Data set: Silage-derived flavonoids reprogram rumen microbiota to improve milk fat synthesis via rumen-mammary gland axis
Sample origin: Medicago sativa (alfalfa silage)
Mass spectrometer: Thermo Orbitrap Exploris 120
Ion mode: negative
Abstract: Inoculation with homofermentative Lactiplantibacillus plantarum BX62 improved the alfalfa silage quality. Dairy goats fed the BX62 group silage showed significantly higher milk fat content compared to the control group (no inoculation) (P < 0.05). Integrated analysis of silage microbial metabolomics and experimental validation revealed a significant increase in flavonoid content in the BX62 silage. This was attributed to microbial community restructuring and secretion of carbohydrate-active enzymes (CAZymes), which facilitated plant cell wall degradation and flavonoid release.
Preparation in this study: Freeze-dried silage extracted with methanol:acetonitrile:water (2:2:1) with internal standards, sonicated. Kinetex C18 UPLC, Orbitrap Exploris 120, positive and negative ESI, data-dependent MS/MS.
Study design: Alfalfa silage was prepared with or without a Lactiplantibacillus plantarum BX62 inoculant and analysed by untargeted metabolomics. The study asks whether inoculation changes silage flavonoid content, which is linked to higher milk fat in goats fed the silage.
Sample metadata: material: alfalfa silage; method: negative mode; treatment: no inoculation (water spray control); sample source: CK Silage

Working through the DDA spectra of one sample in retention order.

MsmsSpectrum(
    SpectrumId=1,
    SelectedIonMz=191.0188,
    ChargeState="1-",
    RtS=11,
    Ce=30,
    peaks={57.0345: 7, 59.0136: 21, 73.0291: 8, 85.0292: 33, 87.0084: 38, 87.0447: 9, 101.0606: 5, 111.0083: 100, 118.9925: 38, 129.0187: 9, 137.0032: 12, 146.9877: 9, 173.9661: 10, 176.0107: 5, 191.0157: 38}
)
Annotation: The ion is C6H7O7-. (p = 1.00).
Assigned peaks: m/z 129.0187 C5H5O4- (CH2O3 lost); m/z 111.0083 C5H3O3- (CH4O4 lost); m/z 87.0084 C3H3O3-; m/z 85.0292 C4H5O2-; m/z 73.0291 C3H5O2-; m/z 59.0136 C2H3O2-; m/z 57.0345 C3H5O-

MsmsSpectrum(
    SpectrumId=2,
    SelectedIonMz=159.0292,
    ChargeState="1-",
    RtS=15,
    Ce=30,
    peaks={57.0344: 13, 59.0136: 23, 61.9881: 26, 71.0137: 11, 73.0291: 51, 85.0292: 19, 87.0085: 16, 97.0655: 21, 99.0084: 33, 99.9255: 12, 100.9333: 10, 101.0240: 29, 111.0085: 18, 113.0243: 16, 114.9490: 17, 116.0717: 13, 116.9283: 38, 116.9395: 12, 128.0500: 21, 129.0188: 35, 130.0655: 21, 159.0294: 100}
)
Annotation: The ion is C6H7O5-. (p = 1.00).
Assigned peaks: m/z 159.0294 C6H7O5- precursor; m/z 129.0188 C5H5O4- (CH2O lost); m/z 113.0243 C5H5O3- (CH2O2 lost); m/z 111.0085 C5H3O3- (CH4O2 lost); m/z 101.0240 C4H5O3- (C2H2O2 lost); m/z 99.0084 C4H3O3- (C2H4O2 lost); m/z 87.0085 C3H3O3- (C3H4O2 lost); m/z 85.0292 C4H5O2- (C2H2O3 lost); m/z 73.0291 C3H5O2- (C3H2O3 lost); m/z 71.0137 C3H3O2- (C3H4O3 lost); m/z 59.0136 C2H3O2-; m/z 57.0344 C3H5O-

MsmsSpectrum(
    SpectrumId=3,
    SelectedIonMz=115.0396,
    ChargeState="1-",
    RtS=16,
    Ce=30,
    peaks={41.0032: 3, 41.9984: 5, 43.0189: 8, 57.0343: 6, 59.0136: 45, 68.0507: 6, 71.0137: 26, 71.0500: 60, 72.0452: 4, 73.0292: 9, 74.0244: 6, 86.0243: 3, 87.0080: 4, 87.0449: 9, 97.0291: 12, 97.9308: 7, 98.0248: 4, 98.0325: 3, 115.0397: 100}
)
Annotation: C5H7O3-; most likely C5H8O3 as [M-H]-. No structure assigned. (p = 0.92).
Ranked candidates for C5H8O3 [M-H]-: 17% 5-oxopentanoate, O=CCCCC(=O)O; 83% not listed
Assigned peaks: m/z 115.0397 C5H7O3- precursor; m/z 97.0291 C5H5O2- (H2O lost); m/z 87.0449 C4H7O2- (CO lost); m/z 87.0080 C3H3O3- (C2H4 lost); m/z 73.0292 C3H5O2- (C2H2O lost); m/z 71.0500 C4H7O- (CO2 lost); m/z 71.0137 C3H3O2- (C2H4O lost); m/z 59.0136 C2H3O2- (C3H4O lost); m/z 57.0343 C3H5O- (C2H2O2 lost); m/z 43.0189 C2H3O- (C3H4O2 lost); m/z 41.0032 C2HO- (C3H6O2 lost)

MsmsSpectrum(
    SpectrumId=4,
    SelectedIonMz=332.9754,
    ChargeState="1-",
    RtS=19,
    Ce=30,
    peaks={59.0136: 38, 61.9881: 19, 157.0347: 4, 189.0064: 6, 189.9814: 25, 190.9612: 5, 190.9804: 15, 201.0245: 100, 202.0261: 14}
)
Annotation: Not annotated.

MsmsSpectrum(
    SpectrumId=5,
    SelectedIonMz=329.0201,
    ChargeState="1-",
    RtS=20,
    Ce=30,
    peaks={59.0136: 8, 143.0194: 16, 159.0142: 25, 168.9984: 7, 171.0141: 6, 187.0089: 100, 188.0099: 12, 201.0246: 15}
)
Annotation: Not annotated.

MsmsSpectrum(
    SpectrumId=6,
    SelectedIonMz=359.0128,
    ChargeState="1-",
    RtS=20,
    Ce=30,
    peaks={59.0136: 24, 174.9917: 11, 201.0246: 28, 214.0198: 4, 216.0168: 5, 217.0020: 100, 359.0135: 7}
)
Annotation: Not annotated.

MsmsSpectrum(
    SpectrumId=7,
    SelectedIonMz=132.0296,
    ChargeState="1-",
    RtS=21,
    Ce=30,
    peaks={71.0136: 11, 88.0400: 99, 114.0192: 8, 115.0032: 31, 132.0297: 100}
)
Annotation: [M-H]- of C4H7NO4: Aspartic acid, NC(CC(=O)O)C(=O)O. Likely class: Carboxylic acids and derivatives. (p = 0.97).
Ranked candidates for C4H7NO4 [M-H]-: 97% Aspartic acid, NC(CC(=O)O)C(=O)O; 3% not listed
Assigned peaks: m/z 132.0297 C4H6NO4- precursor; m/z 115.0032 C4H3O4- (NH3 lost); m/z 114.0192 C4H4NO3- (H2O lost); m/z 88.0400 C3H6NO2- (CO2 lost); m/z 71.0136 C3H3O2- (CH3NO2 lost)

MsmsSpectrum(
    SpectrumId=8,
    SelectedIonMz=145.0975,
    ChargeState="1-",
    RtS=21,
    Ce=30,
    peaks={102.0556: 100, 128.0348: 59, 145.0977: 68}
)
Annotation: C6H13N2O2-; most likely C6H14N2O2 as [M-H]-. No structure assigned. Likely class: Carboxylic acids and derivatives. (p = 0.94).
Assigned peaks: m/z 145.0977 C6H13N2O2- precursor; m/z 102.0556 C4H8NO2- (C2H5N lost)
